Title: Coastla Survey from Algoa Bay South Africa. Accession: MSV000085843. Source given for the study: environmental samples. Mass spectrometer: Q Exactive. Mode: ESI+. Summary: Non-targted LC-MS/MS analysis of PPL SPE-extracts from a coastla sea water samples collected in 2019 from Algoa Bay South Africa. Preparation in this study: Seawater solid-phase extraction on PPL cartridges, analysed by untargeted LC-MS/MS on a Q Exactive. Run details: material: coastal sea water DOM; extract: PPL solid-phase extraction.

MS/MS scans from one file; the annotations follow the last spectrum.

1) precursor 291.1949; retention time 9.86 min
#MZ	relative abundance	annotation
81.0705	4
95.0860	4
107.0858	7	C8H11+
109.0287	4
109.0651	5	C7H9O+
109.1014	3
113.0600	4	C6H9O2+
121.1013	5
123.0805	9	C8H11O+
125.0963	3
135.0804	11	C9H11O+
151.0754	5	C9H11O2+
167.0703	4
173.1324	4
191.1429	100	C13H19O+
233.1532	5	C15H21O2+
273.1838	4
291.1953	19	C18H27O3+ (precursor)
2) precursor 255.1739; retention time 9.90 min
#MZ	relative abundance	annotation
91.0546	25	C7H7+
93.0704	18	C7H9+
105.0338	100	C7H5O+
115.0544	18	C9H7+
131.0853	15	C10H11+
135.0804	28	C9H11O+
159.0805	18	C11H11O+
169.1009	16	C13H13+
194.1091	16	C15H14+•
197.1324	89	C15H17+
209.1324	43	C16H17+
211.1477	22	C16H19+
213.1635	48	C16H21+
222.1037	32
227.1429	22	C16H19O+
237.1275	28
237.1640	17	C18H21+
255.1746	77	C18H23O+ (precursor)
3) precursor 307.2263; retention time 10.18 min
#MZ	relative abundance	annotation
81.0704	25	C6H9+
93.0706	16	C7H9+
95.0859	34	C7H11+
105.0703	13	C8H9+
107.0858	21	C8H11+
109.0652	65	C7H9O+
109.1013	23	C8H13+
119.0855	17	C9H11+
121.1013	26
137.0960	12	C9H13O+
145.1009	12
147.1170	12	C11H15+
165.1273	22	C11H17O+
233.1534	29	C15H21O2+
251.1639	27	C15H23O3+
276.1141	22
289.2165	26	C19H29O2+
307.2272	100	C19H31O3+ (precursor)
4) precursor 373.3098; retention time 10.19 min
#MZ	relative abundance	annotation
81.0705	70	C6H9+
83.0862	20	C6H11+
93.0704	43	C7H9+
95.0858	66	C7H11+
105.0703	34	C8H9+
107.0858	63	C8H11+
109.1014	100	C8H13+
119.0856	52	C9H11+
121.1014	44
123.1170	25	C9H15+
133.1012	38
135.1167	32	C10H15+
145.1009	38
147.1168	39	C11H15+
159.1169	32	C12H15+
161.1326	20	C12H17+
173.1323	28	C13H17+
373.3108	35	C25H41O2+ (precursor)
5) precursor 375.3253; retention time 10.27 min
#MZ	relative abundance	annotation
81.0705	84	C6H9+
93.0703	37	C7H9+
95.0859	87	C7H11+
105.0703	34	C8H9+
107.0858	70	C8H11+
109.1015	100	C8H13+
119.0856	42	C9H11+
121.1015	55
123.1171	31	C9H15+
133.1013	40
135.1169	36	C10H15+
137.0961	46	C9H13O+
147.1167	36	C11H15+
149.1327	30	C11H17+
159.1167	31	C12H15+
161.1323	35	C12H17+
173.1322	25	C13H17+
236.9914	34
6) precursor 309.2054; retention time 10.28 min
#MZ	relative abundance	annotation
81.0705	29	C6H9+
85.0290	91	C4H5O2+
87.0446	16	C4H7O2+
93.0704	13	C7H9+
95.0860	29	C7H11+
107.0860	17	C8H11+
109.1014	20	C8H13+
115.0392	93	C5H7O3+
119.0855	16	C9H11+
121.1013	18
123.1170	13	C9H15+
133.1011	20
135.1167	17	C10H15+
165.0548	14	C9H9O3+
175.1115	38	C12H15O+
193.1222	28	C12H17O2+
221.1170	100	C13H17O3+
253.1427	21
7) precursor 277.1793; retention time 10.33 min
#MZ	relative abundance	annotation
105.0702	2
121.0650	2
133.1013	2
135.0805	3
137.0596	7	C8H9O2+
161.0601	4	C10H9O2+
161.0959	80	C11H13O+
163.0752	7	C10H11O2+
165.0545	54	C9H9O3+
175.1116	21	C12H15O+
179.1065	33	C11H15O2+
193.1224	2
203.1065	47	C13H15O2+
219.1378	9	C14H19O2+
221.1170	100	C13H17O3+
277.1798	4	C17H25O3+ (precursor)
8) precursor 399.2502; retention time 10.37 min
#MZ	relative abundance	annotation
83.0861	26	C6H11+
98.9846	21	H4O4P+
101.0964	27	C6H13O+ (*CCOCCCC)
124.9999	7	C2H6O4P+
143.0104	18	C2H8O5P+
199.0729	100	C6H16O5P+
225.0884	2	C8H18O5P+
243.0989	4	C8H20O6P+
299.1616	34	C12H28O6P+ (*OP(=O)(OCCOCCCC)OCCOCCCC)
399.2497	7	C18H40O7P+ (precursor)
9) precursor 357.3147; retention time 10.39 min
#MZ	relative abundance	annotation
81.0704	77	C6H9+
93.0704	51	C7H9+
95.0860	96	C7H11+
105.0703	42	C8H9+
107.0859	58	C8H11+
109.1015	100	C8H13+
119.0857	47	C9H11+
121.1013	49
123.1170	39	C9H15+
133.1012	42
135.1169	52	C10H15+
145.1011	39
147.1167	48	C11H15+
149.1326	31	C11H17+
159.1169	43	C12H15+
161.1325	34	C12H17+
173.1327	29	C13H17+
357.3146	66	C25H41O+ (precursor)
10) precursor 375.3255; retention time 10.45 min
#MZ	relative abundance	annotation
81.0704	81	C6H9+
83.0862	27	C6H11+
93.0704	36	C7H9+
95.0860	72	C7H11+
105.0701	32	C8H9+
107.0857	52	C8H11+
109.1015	100	C8H13+
119.0858	36	C9H11+
121.1014	44
123.1170	36	C9H15+
133.1013	39
135.1169	27	C10H15+
145.1009	24
147.1169	32	C11H15+
149.1326	31	C11H17+
161.1327	26	C12H17+
173.1325	26	C13H17+
375.3268	23	C25H43O2+ (precursor)
11) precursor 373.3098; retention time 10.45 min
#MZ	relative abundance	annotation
81.0704	63	C6H9+
91.0583	43
93.0702	34	C7H9+
95.0860	70	C7H11+
105.0702	34	C8H9+
107.0858	55	C8H11+
109.1015	100	C8H13+
119.0857	43	C9H11+
121.1013	39
123.1170	30	C9H15+
133.1012	46
135.1170	36	C10H15+
145.1011	29
147.1167	41	C11H15+
159.1171	29	C12H15+
161.1326	24	C12H17+
287.0061	29
373.3121	33	C25H41O2+ (precursor)
12) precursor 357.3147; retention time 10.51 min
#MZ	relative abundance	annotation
81.0704	89	C6H9+
93.0703	40	C7H9+
95.0859	97	C7H11+
105.0339	39	C7H5O+
105.0702	40	C8H9+
107.0858	65	C8H11+
109.1015	84	C8H13+
119.0857	59	C9H11+
121.1013	52
123.1168	37	C9H15+
133.1012	52
135.1170	38	C10H15+
145.1010	41
147.1168	48	C11H15+
159.1167	47	C12H15+
173.1323	36	C13H17+
339.3055	34	C25H39+
357.3151	100	C25H41O+ (precursor)
13) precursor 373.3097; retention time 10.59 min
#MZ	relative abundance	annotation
81.0705	66	C6H9+
93.0703	39	C7H9+
95.0860	64	C7H11+
105.0702	43	C8H9+
107.0858	74	C8H11+
109.1014	100	C8H13+
119.0857	44	C9H11+
121.1014	49
123.1171	36	C9H15+
131.0855	25	C10H11+
133.1013	39
135.1168	42	C10H15+
145.1011	39
147.1165	44	C11H15+
159.1167	35	C12H15+
161.1324	30	C12H17+
173.1324	30	C13H17+
373.3138	40	C25H41O2+ (precursor)
14) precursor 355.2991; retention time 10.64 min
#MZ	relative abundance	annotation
81.0704	94	C6H9+
93.0703	61	C7H9+
95.0860	92	C7H11+
105.0701	51	C8H9+
107.0858	91	C8H11+
109.1015	100	C8H13+
119.0857	71	C9H11+
121.1014	63
123.1174	39	C9H15+
133.1012	57
135.1170	47	C10H15+
145.1009	54
147.1170	56	C11H15+
157.1011	46	C12H13+
159.1167	59	C12H15+
173.1326	44	C13H17+
337.2882	40
355.3011	92	C25H39O+ (precursor)
15) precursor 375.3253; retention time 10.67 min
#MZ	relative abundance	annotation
81.0704	100	C6H9+
83.0861	28	C6H11+
93.0703	43	C7H9+
95.0860	98	C7H11+
105.0701	32	C8H9+
107.0859	67	C8H11+
109.1014	93	C8H13+
119.0858	48	C9H11+
121.1013	46
123.1170	39	C9H15+
133.1012	41
135.1169	38	C10H15+
147.1167	42	C11H15+
149.1324	25	C11H17+
159.1167	35	C12H15+
161.1325	30	C12H17+
357.3153	51	C25H41O+
375.3263	51	C25H43O2+ (precursor)
16) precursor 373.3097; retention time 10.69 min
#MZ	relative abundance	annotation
81.0704	81	C6H9+
93.0702	46	C7H9+
95.0860	88	C7H11+
105.0702	51	C8H9+
107.0858	74	C8H11+
109.1014	100	C8H13+
119.0858	50	C9H11+
121.1015	50
123.1170	36	C9H15+
133.1016	49
135.1169	42	C10H15+
145.1011	30
147.1168	47	C11H15+
159.1169	41	C12H15+
161.1322	37	C12H17+
173.1323	33	C13H17+
355.3000	32	C25H39O+
373.3134	43	C25H41O2+ (precursor)
17) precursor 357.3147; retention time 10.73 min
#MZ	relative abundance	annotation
81.0704	74	C6H9+
93.0704	41	C7H9+
95.0860	96	C7H11+
105.0702	55	C8H9+
107.0859	68	C8H11+
109.1015	85	C8H13+
119.0858	50	C9H11+
121.1013	58
123.1170	38	C9H15+
133.1012	58
145.1010	46
147.1167	55	C11H15+
159.1169	57	C12H15+
161.1326	41	C12H17+
173.1325	48	C13H17+
175.1482	35	C13H19+
339.3044	39	C25H39+
357.3155	100	C25H41O+ (precursor)
18) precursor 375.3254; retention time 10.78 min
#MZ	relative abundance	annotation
81.0705	86	C6H9+
93.0703	47	C7H9+
95.0860	100	C7H11+
105.0703	30	C8H9+
107.0859	65	C8H11+
109.1015	95	C8H13+
119.0858	41	C9H11+
121.1014	52
123.1170	47	C9H15+
133.1012	34
135.1168	38	C10H15+
147.1169	32	C11H15+
149.1323	33	C11H17+
159.1168	30	C12H15+
161.1324	35	C12H17+
233.1900	35	C16H25O+
357.3159	31	C25H41O+
375.3268	53	C25H43O2+ (precursor)
19) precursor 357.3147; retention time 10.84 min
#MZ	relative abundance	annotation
81.0705	74	C6H9+
93.0703	40	C7H9+
95.0860	100	C7H11+
105.0702	46	C8H9+
107.0858	58	C8H11+
109.1015	82	C8H13+
119.0856	57	C9H11+
121.1014	51
123.1171	35	C9H15+
133.1015	42
135.1170	32	C10H15+
145.1012	39
147.1166	42	C11H15+
159.1169	54	C12H15+
161.1328	35	C12H17+
173.1324	40	C13H17+
175.1484	33	C13H19+
357.3158	87	C25H41O+ (precursor)
20) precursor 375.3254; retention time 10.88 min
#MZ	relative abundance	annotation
81.0705	78	C6H9+
83.0860	20	C6H11+
93.0704	49	C7H9+
95.0860	100	C7H11+
105.0704	26	C8H9+
107.0859	64	C8H11+
109.1015	77	C8H13+
119.0858	33	C9H11+
121.1014	55
123.1171	35	C9H15+
133.1014	31
135.1168	32	C10H15+
147.1168	26	C11H15+
149.1325	35	C11H17+
159.1169	25	C12H15+
161.1326	20	C12H17+
357.3162	22	C25H41O+
375.3276	51	C25H43O2+ (precursor)

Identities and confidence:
1 (291.1949): Ion formula C18H27O3+; adduct and structure open.
2 (255.1739): Ion formula C18H23O+; adduct and structure open. Confidence 0.99.
3 (307.2263): Ion formula C19H31O3+; adduct and structure open.
4 (373.3098): Ion formula C25H41O2+; adduct and structure open. Confidence 1.00.
5 (375.3253): Ion formula C25H43O2+; adduct and structure open.
6 (309.2054): Ion formula C18H29O4+; adduct and structure open.
7 (277.1793): Ion formula C17H25O3+; adduct and structure open. Confidence 1.00.
8 (399.2502): Level 2: Tri(butoxyethyl)phosphate | C18H39O7P | [M+H]+ | CCCCOCCOP(=O)(OCCOCCCC)OCCOCCCC A positional isomer or stereoisomer could give the same spectrum. Class: Organic acids and derivatives > Organic phosphoric acids and derivatives.
9 (357.3147): Ion formula C25H41O+; adduct and structure open.
10 (375.3255): Ion formula C25H43O2+; adduct and structure open.
11 (373.3098): Ion formula C25H41O2+; adduct and structure open.
12 (357.3147): Ion formula C25H41O+; adduct and structure open.
13 (373.3097): Ion formula C25H41O2+; adduct and structure open.
14 (355.2991): Level 3: related to the [M+H-H2O]+ ion of a known compound, CC(C=O)=CCCC(C)C1CCC(C)C12CC=C(C)C(O)C2, with +C5H8 (+68.0626 Da). Ion formula C25H39O+. Treat the relationship as a lead only.
15 (375.3253): Ion formula C25H43O2+; adduct and structure open.
16 (373.3097): Ion formula C25H41O2+; adduct and structure open. Confidence 1.00.
17 (357.3147): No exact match. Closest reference: 22R-hydroxycholesterol (LMST01010086), CC(C)CCC(O)C(C)C1CCC2C3CC=C4CC(O)CCC4(C)C3CCC12C ([M+H-H2O]+ 385.3465), shifted by -28.0313 (-C2H4). That gives C25H41O+. The link is tentative. Possibly an in-source product of 15.
18 (375.3254): Ion formula C25H43O2+; adduct and structure open.
19 (357.3147): Ion formula C25H41O+; adduct and structure open. May be an in-source fragment of 18.
20 (375.3254): Ion formula C25H43O2+; adduct and structure open.
